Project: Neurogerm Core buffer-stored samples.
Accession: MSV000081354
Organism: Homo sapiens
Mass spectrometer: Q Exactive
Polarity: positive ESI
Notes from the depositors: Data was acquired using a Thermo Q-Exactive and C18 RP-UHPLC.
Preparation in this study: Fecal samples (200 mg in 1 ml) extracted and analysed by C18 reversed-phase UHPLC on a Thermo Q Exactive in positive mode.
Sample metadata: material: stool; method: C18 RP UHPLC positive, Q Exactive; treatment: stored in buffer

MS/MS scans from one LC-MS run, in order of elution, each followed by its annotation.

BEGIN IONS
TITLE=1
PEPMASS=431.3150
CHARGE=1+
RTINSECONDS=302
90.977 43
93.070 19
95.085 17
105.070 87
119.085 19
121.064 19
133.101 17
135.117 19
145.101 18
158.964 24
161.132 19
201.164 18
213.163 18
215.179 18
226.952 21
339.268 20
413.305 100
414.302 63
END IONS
Composition C27H43O4+; not identified further. Likely class: Steroids and steroid derivatives. (p = 0.99).
Peak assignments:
  413.305 = C27H41O3+ loss of H2O
  339.268 = C24H35O+ loss of C3H8O3
  215.179 = C16H23+
  213.163 = C16H21+
  201.164 = C15H21+
  161.132 = C12H17+
  145.101 = C11H13+
  135.117 = C10H15+
  133.101 = C10H13+
  121.064 = C8H9O+
  119.085 = C9H11+
  105.070 = C8H9+
  95.085 = C7H11+
  93.070 = C7H9+

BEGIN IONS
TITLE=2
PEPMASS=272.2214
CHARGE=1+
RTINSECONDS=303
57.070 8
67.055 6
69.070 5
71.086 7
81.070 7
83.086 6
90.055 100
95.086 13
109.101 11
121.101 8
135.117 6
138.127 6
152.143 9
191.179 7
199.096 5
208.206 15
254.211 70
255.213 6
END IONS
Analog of Lauric isopropanolamide (CCCCCCCCCCCC(=O)NCC(C)O); mass difference +13.9793, +O -H2. Formula C15H29NO3, [M+H]+. Likely change: CH2 oxidized to a carbonyl. The scaffold is a hypothesis.
Peak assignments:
  254.211 = C15H28NO2+ loss of H2O
  109.101 = C8H13+ loss of C7H17NO3
  95.086 = C7H11+ loss of C8H19NO3
  90.055 = C3H8NO2+ loss of C12H22O
  83.086 = C6H11+ loss of C9H19NO3
  81.070 = C6H9+ loss of C9H21NO3
  71.086 = C5H11+
  67.055 = C5H7+

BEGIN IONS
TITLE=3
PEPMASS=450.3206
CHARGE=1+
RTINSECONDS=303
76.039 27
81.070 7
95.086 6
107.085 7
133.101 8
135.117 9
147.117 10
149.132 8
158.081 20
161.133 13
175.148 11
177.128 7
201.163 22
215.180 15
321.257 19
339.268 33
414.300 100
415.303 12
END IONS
[M+H]+, C26H43NO5, CC(CCC(=O)NCC(=O)O)C1CCC2C3C(O)CC4CC(O)CCC4(C)C3CCC12C, Glycoursodeoxycholic acid [level 2] The isomer glycodeoxycholic acid (CC(CCC(=O)NCC(=O)O)C1CCC2C3CCC4CC(O)CCC4(C)C3CC(O)C12C) fits about as well. (Lipids and lipid-like molecules / Steroids and steroid derivatives).
Peak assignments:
  414.300 = C26H40NO3+ loss of 2 H2O
  339.268 = C24H35O+ loss of C2H9NO4
  321.257 = C24H33+ loss of C2H11NO5
  215.180 = C16H23+
  201.163 = C15H21+
  177.128 = C12H17O+
  175.148 = C13H19+
  161.133 = C12H17+
  158.081 = C7H12NO3+
  149.132 = C11H17+
  147.117 = C11H15+
  135.117 = C10H15+
  133.101 = C10H13+
  107.085 = C8H11+
  95.086 = C7H11+
  81.070 = C6H9+
  76.039 = C2H6NO2+

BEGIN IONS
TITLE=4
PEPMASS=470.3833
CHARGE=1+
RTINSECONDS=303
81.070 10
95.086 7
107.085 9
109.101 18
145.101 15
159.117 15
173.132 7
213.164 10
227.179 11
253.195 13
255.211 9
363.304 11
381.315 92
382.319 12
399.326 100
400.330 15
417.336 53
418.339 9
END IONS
Ion C27H52NO5+, likely [M+NH4]+ of C27H48O5; structure open. Likely class: Steroids and steroid derivatives. (p = 0.99).
Peak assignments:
  417.336 = C27H45O3+ loss of 2 H2O + NH3
  399.326 = C27H43O2+ loss of H9NO3
  381.315 = C27H41O+ loss of H11NO4
  255.211 = C19H27+
  253.195 = C19H25+
  227.179 = C17H23+
  213.164 = C16H21+
  173.132 = C13H17+
  159.117 = C12H15+
  145.101 = C11H13+
  109.101 = C8H13+
  107.085 = C8H11+
  95.086 = C7H11+
  81.070 = C6H9+
Ranked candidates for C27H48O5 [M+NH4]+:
  5beta-Bufol, CC(CCCC(C)(O)CO)C1CCC2C3C(O)CC4CC(O)CCC4(C)C3CC(O)C12C: 0.14
  5b-Cholestane-3a,7a,12a,24,25-pentol, CC(CCC(O)C(C)(C)O)C1CCC2C3C(O)CC4CC(O)CCC4(C)C3CC(O)C12C: 0.08
  5b-Cholestane-3a,7a,12a,23R,25-pentol, CC(CC(O)CC(C)(C)O)C1CCC2C3C(O)CC4CC(O)CCC4(C)C3CC(O)C12C: 0.05
  5beta-cholestane-3alpha,7alpha,12alpha,24,26-pentol, CC(CO)C(O)CCC(C)C1CCC2C3C(O)CC4CC(O)CCC4(C)C3CC(O)C12C: 0.04
  other: 0.69

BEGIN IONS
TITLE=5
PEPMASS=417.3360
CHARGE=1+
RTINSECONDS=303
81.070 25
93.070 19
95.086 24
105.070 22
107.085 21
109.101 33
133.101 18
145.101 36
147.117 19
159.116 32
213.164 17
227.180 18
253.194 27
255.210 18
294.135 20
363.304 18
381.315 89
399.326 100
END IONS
Composition C27H45O3+; not identified further. Likely class: Steroids and steroid derivatives. (p = 1.00).
Peak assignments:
  399.326 = C27H43O2+ loss of H2O
  381.315 = C27H41O+ loss of 2 H2O
  363.304 = C27H39+ loss of 3 H2O
  255.210 = C19H27+ loss of C8H18O3
  227.180 = C17H23+ loss of C10H22O3
  213.164 = C16H21+
  159.116 = C12H15+
  147.117 = C11H15+
  145.101 = C11H13+
  133.101 = C10H13+
  109.101 = C8H13+
  107.085 = C8H11+
  105.070 = C8H9+
  95.086 = C7H11+
  93.070 = C7H9+
  81.070 = C6H9+

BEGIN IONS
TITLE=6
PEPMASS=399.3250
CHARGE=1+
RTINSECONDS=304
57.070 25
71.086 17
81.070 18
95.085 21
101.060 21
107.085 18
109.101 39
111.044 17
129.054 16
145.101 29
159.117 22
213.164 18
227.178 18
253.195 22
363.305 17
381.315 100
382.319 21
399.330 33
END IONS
Composition C27H43O2+; not identified further. Likely class: Steroids and steroid derivatives. (p = 1.00).
Peak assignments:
  399.330 = C27H43O2+ (precursor)
  381.315 = C27H41O+ loss of H2O
  363.305 = C27H39+ loss of 2 H2O
  253.195 = C19H25+ loss of C8H18O2
  227.178 = C17H23+ loss of C10H20O2
  213.164 = C16H21+ loss of C11H22O2
  159.117 = C12H15+
  145.101 = C11H13+
  111.044 = C6H7O2+
  109.101 = C8H13+
  107.085 = C8H11+
  101.060 = C5H9O2+
  95.085 = C7H11+
  81.070 = C6H9+
  71.086 = C5H11+
  57.070 = C4H9+

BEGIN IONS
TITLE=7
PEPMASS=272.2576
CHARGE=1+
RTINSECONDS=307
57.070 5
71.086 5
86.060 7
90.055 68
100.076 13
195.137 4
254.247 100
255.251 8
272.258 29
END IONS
Ion C16H34NO2+, likely [M+H]+ of C16H33NO2; structure open. (p = 0.77).
Peak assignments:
  272.258 = C16H34NO2+ (precursor)
  254.247 = C16H32NO+ loss of H2O
  100.076 = C5H10NO+ loss of C11H24O
  90.055 = C3H8NO2+ loss of C13H26
  86.060 = C4H8NO+ loss of C12H26O
  71.086 = C5H11+
  57.070 = C4H9+
Ranked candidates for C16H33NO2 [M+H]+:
  CCCCCCCCCCCCN1CCOC(O)C1 (in silico): 0.11
  other: 0.89

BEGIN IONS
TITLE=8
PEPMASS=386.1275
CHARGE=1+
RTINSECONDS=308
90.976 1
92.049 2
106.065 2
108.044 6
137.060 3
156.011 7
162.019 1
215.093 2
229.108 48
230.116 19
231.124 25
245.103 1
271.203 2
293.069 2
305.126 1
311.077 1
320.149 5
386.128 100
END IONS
Level 3: related to the [M+H]+ ion of Sulfapyrazole, Cc1cc(NS(=O)(=O)c2ccc(N)cc2)n(-c2ccccc2)n1, with +C2H3NO (+57.0215 Da). Likely C18H19N5O3S, observed as [M+H]+. The formula is firmer than the structure.
Peak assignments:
  386.128 = C18H20N5O3S+ (precursor)
  293.069 = C12H13N4O3S+ loss of C6H7N
  231.124 = C12H15N4O+ loss of C6H5NO2S
  230.116 = C12H14N4O+•
  229.108 = C12H13N4O+ loss of C6H7NO2S
  215.093 = C11H11N4O+ loss of C7H9NO2S
  156.011 = C6H6NO2S+
  108.044 = C6H6NO+
  106.065 = C7H8N+
  92.049 = C6H6N+

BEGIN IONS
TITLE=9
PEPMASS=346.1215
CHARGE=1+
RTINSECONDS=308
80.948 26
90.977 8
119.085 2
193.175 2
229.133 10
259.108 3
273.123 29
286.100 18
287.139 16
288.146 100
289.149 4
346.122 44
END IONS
Level 4: C17H19N3O3S | [M+H]+.
Peak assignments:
  346.122 = C17H20N3O3S+ (precursor)
  288.146 = C16H20N2O3+•
  287.139 = C16H19N2O3+ loss of CHNS
  286.100 = C15H16N3OS+ loss of C2H4O2
  273.123 = C15H17N2O3+ loss of C2H3NS
  229.133 = C14H17N2O+ loss of C3H3NO2S

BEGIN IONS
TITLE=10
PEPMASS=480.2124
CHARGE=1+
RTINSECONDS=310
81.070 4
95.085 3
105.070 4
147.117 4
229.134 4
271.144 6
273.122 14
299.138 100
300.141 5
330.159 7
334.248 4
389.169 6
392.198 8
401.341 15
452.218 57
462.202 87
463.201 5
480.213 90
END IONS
Ion C26H30N3O6+, likely [M+H]+ of C26H29N3O6; structure open. Likely class: Tetrapyrroles and derivatives. (p = 0.94).
Peak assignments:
  480.213 = C26H30N3O6+ (precursor)
  462.202 = C26H28N3O5+ loss of H2O
  452.218 = C25H30N3O5+ loss of CO
  330.159 = C21H20N3O+ loss of C5H10O5
  299.138 = C17H19N2O3+ loss of C9H11NO3
  273.122 = C15H17N2O3+
  271.144 = C16H19N2O2+
  105.070 = C8H9+
  81.070 = C6H9+
Ranked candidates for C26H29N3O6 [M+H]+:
  C=CC1=C(C)C(=Cc2[nH]c(Cc3[nH]c(C=O)c(C)c3CCC(=O)O)c(CCC(=O)O)c2C)NC1=O: 0.12
  C=CC1=C(C)C(=O)NC1=Cc1[nH]c(Cc2[nH]c(C=O)c(C)c2CCC(=O)O)c(CCC(=O)O)c1C: 0.06
  other: 0.82

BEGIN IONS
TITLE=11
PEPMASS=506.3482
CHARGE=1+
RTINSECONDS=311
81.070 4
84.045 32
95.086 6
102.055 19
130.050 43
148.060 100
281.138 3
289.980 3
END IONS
Ion C29H48NO6+, likely [M+H]+ of C29H47NO6; structure open. Likely class: Steroids and steroid derivatives. (p = 0.91).
Peak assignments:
  148.060 = C5H10NO4+
  130.050 = C5H8NO3+
  102.055 = C4H8NO2+
  95.086 = C7H11+
  84.045 = C4H6NO+
Ranked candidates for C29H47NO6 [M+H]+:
  glutamylolithocholic acid, CC(CCC(=O)NC(CCC(=O)O)C(=O)O)C1CCC2C3CCC4CC(O)CCC4(C)C3CCC12C: 0.45
  other: 0.55

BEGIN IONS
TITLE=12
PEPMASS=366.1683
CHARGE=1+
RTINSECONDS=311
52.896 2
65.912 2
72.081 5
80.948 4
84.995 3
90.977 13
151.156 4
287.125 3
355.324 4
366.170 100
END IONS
Unknown.

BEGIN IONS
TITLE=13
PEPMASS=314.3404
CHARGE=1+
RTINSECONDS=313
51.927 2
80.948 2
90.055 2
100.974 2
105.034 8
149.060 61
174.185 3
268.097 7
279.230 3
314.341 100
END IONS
Unassigned.

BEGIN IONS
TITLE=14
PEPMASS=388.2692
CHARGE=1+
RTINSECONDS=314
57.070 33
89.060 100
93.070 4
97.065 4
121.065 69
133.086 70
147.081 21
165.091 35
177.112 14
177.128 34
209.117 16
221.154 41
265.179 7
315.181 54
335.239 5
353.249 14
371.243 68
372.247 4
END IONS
Composition C20H38NO6+; not identified further. (p = 1.00).
Peak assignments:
  371.243 = C20H35O6+ loss of NH3
  315.181 = C16H27O6+ loss of C4H11N
  209.117 = C12H17O3+ loss of C8H21NO3
  177.128 = C12H17O+
  177.112 = C8H17O4+
  165.091 = C10H13O2+
  147.081 = C10H11O+
  133.086 = C6H13O3+
  121.065 = C8H9O+
  97.065 = C6H9O+
  93.070 = C7H9+
  89.060 = C4H9O2+
  57.070 = C4H9+

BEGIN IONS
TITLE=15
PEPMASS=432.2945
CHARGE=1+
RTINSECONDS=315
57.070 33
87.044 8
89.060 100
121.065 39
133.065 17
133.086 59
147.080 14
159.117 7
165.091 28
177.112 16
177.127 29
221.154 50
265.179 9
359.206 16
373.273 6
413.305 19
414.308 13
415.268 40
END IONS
Ion C22H42NO7+, likely [M+NH4]+ of C22H38O7; structure open. Likely class: Benzene and substituted derivatives. (p = 0.98).
Peak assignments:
  415.268 = C22H39O7+ loss of NH3
  359.206 = C18H31O7+ loss of C4H11N
  221.154 = C14H21O2+
  177.127 = C12H17O+
  177.112 = C8H17O4+
  165.091 = C10H13O2+
  159.117 = C12H15+
  147.080 = C10H11O+
  133.086 = C6H13O3+
  133.065 = C9H9O+
  121.065 = C8H9O+
  89.060 = C4H9O2+
  87.044 = C4H7O2+
  57.070 = C4H9+
Ranked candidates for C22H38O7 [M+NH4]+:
  CC(C)(C)c1ccc(OCCOCCOCCOCCOCCOCCO)cc1 (in silico): 0.20
  other: 0.80

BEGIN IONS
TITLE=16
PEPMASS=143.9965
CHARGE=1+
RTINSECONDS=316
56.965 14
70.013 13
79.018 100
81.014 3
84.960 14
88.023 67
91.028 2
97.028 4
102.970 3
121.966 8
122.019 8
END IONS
Unassigned.

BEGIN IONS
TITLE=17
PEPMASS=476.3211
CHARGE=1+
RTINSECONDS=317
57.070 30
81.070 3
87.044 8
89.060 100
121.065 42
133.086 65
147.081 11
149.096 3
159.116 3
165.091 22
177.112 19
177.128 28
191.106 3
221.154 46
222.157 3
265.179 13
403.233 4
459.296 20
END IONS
Ion C24H46NO8+, likely [M+NH4]+ of C24H42O8; structure open. (p = 0.98).
Peak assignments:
  459.296 = C24H43O8+ loss of NH3
  221.154 = C14H21O2+
  177.128 = C12H17O+
  177.112 = C8H17O4+
  165.091 = C10H13O2+
  147.081 = C10H11O+
  133.086 = C6H13O3+
  121.065 = C8H9O+
  89.060 = C4H9O2+
  87.044 = C4H7O2+
  57.070 = C4H9+
Ranked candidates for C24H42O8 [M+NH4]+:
  CC(C)(C)c1ccc(OCCOCCOCCOCCOCCOCCOCCO)cc1 (in silico): 0.12
  CCC(C)c1ccc(OCCOCCOCCOCCOCCOCCOCCO)cc1 (in silico): 0.03
  other: 0.85

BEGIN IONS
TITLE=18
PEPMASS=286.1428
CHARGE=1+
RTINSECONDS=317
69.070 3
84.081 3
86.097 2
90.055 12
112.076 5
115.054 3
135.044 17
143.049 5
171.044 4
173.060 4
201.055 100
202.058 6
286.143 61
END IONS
Neutral formula C17H19NO3 ([M+H]+); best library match Piperine, SMILES O=C(C=CC=Cc1ccc2c(c1)OCO2)N1CCCCC1. Belongs to Alkaloids and derivatives.
Peak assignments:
  286.143 = C17H20NO3+ (precursor)
  201.055 = C12H9O3+ (*C(=O)C=CC=Cc1ccc2c(c1)OCO2)
  173.060 = C11H9O2+ (*C=CC=Cc1ccc2c(c1)OCO2)
  171.044 = C11H7O2+ loss of C6H13NO
  143.049 = C10H7O+ loss of C7H13NO2
  135.044 = C8H7O2+ loss of C9H13NO
  115.054 = C9H7+ loss of C8H13NO3
  112.076 = C6H10NO+ (*C(=O)N1CCCCC1)
  86.097 = C5H12N+ (*N1CCCCC1)
  84.081 = C5H10N+ tetrahydropyridinium (piperidine type)

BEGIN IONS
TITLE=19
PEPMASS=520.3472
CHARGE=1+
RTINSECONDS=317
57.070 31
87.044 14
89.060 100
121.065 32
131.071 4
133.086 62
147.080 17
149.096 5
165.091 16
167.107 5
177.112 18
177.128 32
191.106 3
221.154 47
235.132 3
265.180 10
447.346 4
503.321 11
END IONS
Ion C26H50NO9+, likely [M+NH4]+ of C26H46O9; structure open. (p = 0.99).
Peak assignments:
  503.321 = C26H47O9+ loss of NH3
  265.180 = C16H25O3+
  221.154 = C14H21O2+
  177.128 = C12H17O+
  177.112 = C8H17O4+
  167.107 = C10H15O2+
  165.091 = C10H13O2+
  149.096 = C10H13O+
  147.080 = C10H11O+
  133.086 = C6H13O3+
  131.071 = C6H11O3+
  121.065 = C8H9O+
  89.060 = C4H9O2+
  87.044 = C4H7O2+
  57.070 = C4H9+

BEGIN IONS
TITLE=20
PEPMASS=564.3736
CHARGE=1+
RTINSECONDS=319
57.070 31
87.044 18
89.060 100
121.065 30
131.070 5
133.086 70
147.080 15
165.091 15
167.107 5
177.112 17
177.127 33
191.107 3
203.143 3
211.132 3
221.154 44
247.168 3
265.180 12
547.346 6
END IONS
Ion C28H54NO10+, likely [M+NH4]+ of C28H50O10; structure open. Likely class: Benzene and substituted derivatives. (p = 0.98).
Peak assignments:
  547.346 = C28H51O10+ loss of NH3
  265.180 = C16H25O3+
  221.154 = C14H21O2+
  177.127 = C12H17O+
  177.112 = C8H17O4+
  167.107 = C10H15O2+
  165.091 = C10H13O2+
  147.080 = C10H11O+
  133.086 = C6H13O3+
  131.070 = C6H11O3+
  121.065 = C8H9O+
  89.060 = C4H9O2+
  87.044 = C4H7O2+
  57.070 = C4H9+
Ranked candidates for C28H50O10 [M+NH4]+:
  CC(C)(C)c1ccc(OCCOCCOCCOCCOCCOCCOCCOCCOCCO)cc1 (in silico): 0.14
  other: 0.86

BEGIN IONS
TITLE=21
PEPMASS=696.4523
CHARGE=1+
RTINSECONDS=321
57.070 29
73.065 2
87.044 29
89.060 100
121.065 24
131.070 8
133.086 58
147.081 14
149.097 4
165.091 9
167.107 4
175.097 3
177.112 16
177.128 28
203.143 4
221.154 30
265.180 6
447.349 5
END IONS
Ion C34H66NO13+, likely [M+NH4]+ of C34H62O13; structure open. Likely class: Benzene and substituted derivatives. (p = 0.97).
Peak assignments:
  265.180 = C16H25O3+
  221.154 = C14H21O2+
  177.128 = C12H17O+
  177.112 = C8H17O4+
  167.107 = C10H15O2+
  165.091 = C10H13O2+
  149.097 = C10H13O+
  147.081 = C10H11O+
  133.086 = C6H13O3+
  131.070 = C6H11O3+
  121.065 = C8H9O+
  89.060 = C4H9O2+
  87.044 = C4H7O2+
  57.070 = C4H9+
Ranked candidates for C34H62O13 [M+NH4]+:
  CC(C)(C)c1ccc(OCCOCCOCCOCCOCCOCCOCCOCCOCCOCCOCCOCCO)cc1 (in silico): 0.19
  Cc1ccc(C(C)C)c(OCCOCCOCCOCCOCCOCCOCCOCCOCCOCCOCCOCCO)c1: 0.04
  other: 0.77

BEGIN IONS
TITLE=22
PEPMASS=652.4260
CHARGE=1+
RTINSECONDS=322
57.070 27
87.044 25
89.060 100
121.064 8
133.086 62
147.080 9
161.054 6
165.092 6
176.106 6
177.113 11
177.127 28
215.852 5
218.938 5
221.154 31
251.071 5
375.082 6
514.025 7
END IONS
Ion C32H62NO12+, likely [M+NH4]+ of C32H58O12; structure open. Likely class: Benzene and substituted derivatives. (p = 0.96).
Peak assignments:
  251.071 = C16H11O3+
  221.154 = C14H21O2+
  177.127 = C12H17O+
  177.113 = C8H17O4+
  176.106 = C11H14NO+
  165.092 = C10H13O2+
  147.080 = C10H11O+
  133.086 = C6H13O3+
  121.064 = C8H9O+
  89.060 = C4H9O2+
  87.044 = C4H7O2+
  57.070 = C4H9+
Ranked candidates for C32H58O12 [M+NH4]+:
  CC(C)(C)c1ccc(OCCOCCOCCOCCOCCOCCOCCOCCOCCOCCOCCO)cc1 (in silico): 0.22
  other: 0.78

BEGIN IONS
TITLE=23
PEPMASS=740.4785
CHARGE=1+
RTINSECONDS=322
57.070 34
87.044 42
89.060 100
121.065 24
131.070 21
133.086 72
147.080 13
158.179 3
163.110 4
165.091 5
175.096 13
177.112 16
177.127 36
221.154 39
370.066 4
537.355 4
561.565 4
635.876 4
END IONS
Ion C36H70NO14+, likely [M+NH4]+ of C36H66O14; structure open. Likely class: Benzene and substituted derivatives. (p = 0.94).
Peak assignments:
  221.154 = C14H21O2+
  177.127 = C12H17O+
  177.112 = C8H17O4+
  175.096 = C8H15O4+
  165.091 = C10H13O2+
  147.080 = C10H11O+
  133.086 = C6H13O3+
  131.070 = C6H11O3+
  121.065 = C8H9O+
  89.060 = C4H9O2+
  87.044 = C4H7O2+
  57.070 = C4H9+
Ranked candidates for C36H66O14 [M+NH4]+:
  CC(C)(C)c1ccc(OCCOCCOCCOCCOCCOCCOCCOCCOCCOCCOCCOCCOCCO)cc1 (in silico): 0.16
  CCCCc1ccc(OCCOCCOCCOCCOCCOCCOCCOCCOCCOCCOCCOCCOCCO)cc1: 0.07
  other: 0.77

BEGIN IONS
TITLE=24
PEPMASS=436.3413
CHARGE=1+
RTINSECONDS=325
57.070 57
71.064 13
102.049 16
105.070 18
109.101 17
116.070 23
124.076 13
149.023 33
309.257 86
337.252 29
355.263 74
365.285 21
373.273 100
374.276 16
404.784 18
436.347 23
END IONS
Composition C26H46NO4+; not identified further. Likely class: Steroids and steroid derivatives. (p = 0.98).
Peak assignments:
  436.347 = C26H46NO4+ (precursor)
  373.273 = C24H37O3+ loss of C2H9NO
  365.285 = C26H37O+ loss of H9NO3
  355.263 = C24H35O2+ loss of C2H11NO2
  337.252 = C24H33O+ loss of C2H13NO3
  309.257 = C23H33+ loss of C3H13NO4
  149.023 = C8H5O3+
  109.101 = C8H13+
  105.070 = C8H9+
  57.070 = C4H9+

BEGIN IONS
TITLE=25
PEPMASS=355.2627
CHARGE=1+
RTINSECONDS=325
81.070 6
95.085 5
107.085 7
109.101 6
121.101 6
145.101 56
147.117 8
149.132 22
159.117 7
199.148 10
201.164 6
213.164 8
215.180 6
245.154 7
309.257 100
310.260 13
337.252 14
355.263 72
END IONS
Composition C24H35O2+; not identified further. Likely class: Steroids and steroid derivatives. (p = 1.00).
Peak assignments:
  355.263 = C24H35O2+ (precursor)
  337.252 = C24H33O+ loss of H2O
  309.257 = C23H33+ loss of CH2O2
  245.154 = C16H21O2+ loss of C8H14
  215.180 = C16H23+ loss of C8H12O2
  213.164 = C16H21+ loss of C8H14O2
  201.164 = C15H21+ loss of C9H14O2
  199.148 = C15H19+ loss of C9H16O2
  159.117 = C12H15+ loss of C12H20O2
  149.132 = C11H17+
  147.117 = C11H15+
  145.101 = C11H13+
  121.101 = C9H13+
  109.101 = C8H13+
  107.085 = C8H11+
  95.085 = C7H11+
  81.070 = C6H9+

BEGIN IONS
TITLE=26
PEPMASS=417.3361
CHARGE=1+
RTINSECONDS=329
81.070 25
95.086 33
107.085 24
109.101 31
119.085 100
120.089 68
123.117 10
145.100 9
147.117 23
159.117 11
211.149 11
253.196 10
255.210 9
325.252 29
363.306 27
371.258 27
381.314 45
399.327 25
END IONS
Composition C27H45O3+; not identified further. Likely class: Steroids and steroid derivatives. (p = 0.99).
Peak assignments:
  399.327 = C27H43O2+ loss of H2O
  381.314 = C27H41O+ loss of 2 H2O
  363.306 = C27H39+ loss of 3 H2O
  255.210 = C19H27+ loss of C8H18O3
  211.149 = C16H19+
  159.117 = C12H15+
  147.117 = C11H15+
  145.100 = C11H13+
  123.117 = C9H15+
  119.085 = C9H11+
  109.101 = C8H13+
  107.085 = C8H11+
  95.086 = C7H11+
  81.070 = C6H9+

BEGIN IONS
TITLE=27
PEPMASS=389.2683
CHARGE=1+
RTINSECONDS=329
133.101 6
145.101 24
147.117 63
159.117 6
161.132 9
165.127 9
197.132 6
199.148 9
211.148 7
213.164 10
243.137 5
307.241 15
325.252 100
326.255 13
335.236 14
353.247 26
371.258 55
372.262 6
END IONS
Composition C24H37O4+; not identified further. Likely class: Steroids and steroid derivatives. (p = 1.00).
Peak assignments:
  371.258 = C24H35O3+ loss of H2O
  353.247 = C24H33O2+ loss of 2 H2O
  335.236 = C24H31O+ loss of 3 H2O
  325.252 = C23H33O+ loss of CH2O2 + H2O
  307.241 = C23H31+ loss of CH6O4
  243.137 = C16H19O2+ loss of C8H18O2
  213.164 = C16H21+ loss of C8H16O4
  211.148 = C16H19+ loss of C8H18O4
  199.148 = C15H19+ loss of C9H18O4
  197.132 = C15H17+ loss of C9H20O4
  165.127 = C11H17O+
  161.132 = C12H17+
  159.117 = C12H15+
  147.117 = C11H15+
  145.101 = C11H13+
  133.101 = C10H13+

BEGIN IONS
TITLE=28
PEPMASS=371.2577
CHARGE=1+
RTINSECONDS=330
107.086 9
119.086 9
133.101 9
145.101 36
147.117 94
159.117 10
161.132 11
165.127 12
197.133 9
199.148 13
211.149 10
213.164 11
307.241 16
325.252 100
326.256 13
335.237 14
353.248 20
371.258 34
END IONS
Composition C24H35O3+; not identified further. Likely class: Steroids and steroid derivatives. (p = 1.00).
Peak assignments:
  371.258 = C24H35O3+ (precursor)
  353.248 = C24H33O2+ loss of H2O
  335.237 = C24H31O+ loss of 2 H2O
  325.252 = C23H33O+ loss of CH2O2
  307.241 = C23H31+ loss of CH2O2 + H2O
  213.164 = C16H21+ loss of C8H14O3
  211.149 = C16H19+ loss of C8H16O3
  199.148 = C15H19+ loss of C9H16O3
  197.133 = C15H17+ loss of C9H18O3
  165.127 = C11H17O+
  161.132 = C12H17+
  159.117 = C12H15+
  147.117 = C11H15+
  145.101 = C11H13+
  133.101 = C10H13+
  119.086 = C9H11+
  107.086 = C8H11+

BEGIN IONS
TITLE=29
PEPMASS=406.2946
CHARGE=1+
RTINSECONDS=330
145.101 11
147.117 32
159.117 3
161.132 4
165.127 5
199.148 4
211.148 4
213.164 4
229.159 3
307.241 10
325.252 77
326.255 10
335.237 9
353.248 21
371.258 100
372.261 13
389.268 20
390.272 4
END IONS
Composition C24H40NO4+; not identified further. Likely class: Steroids and steroid derivatives. (p = 1.00).
Peak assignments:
  389.268 = C24H37O4+ loss of NH3
  371.258 = C24H35O3+ loss of H2O + NH3
  353.248 = C24H33O2+ loss of 2 H2O + NH3
  335.237 = C24H31O+ loss of H9NO3
  325.252 = C23H33O+ loss of CH7NO3
  307.241 = C23H31+ loss of CH9NO4
  213.164 = C16H21+ loss of C8H19NO4
  211.148 = C16H19+ loss of C8H21NO4
  199.148 = C15H19+
  165.127 = C11H17O+
  161.132 = C12H17+
  147.117 = C11H15+
  145.101 = C11H13+
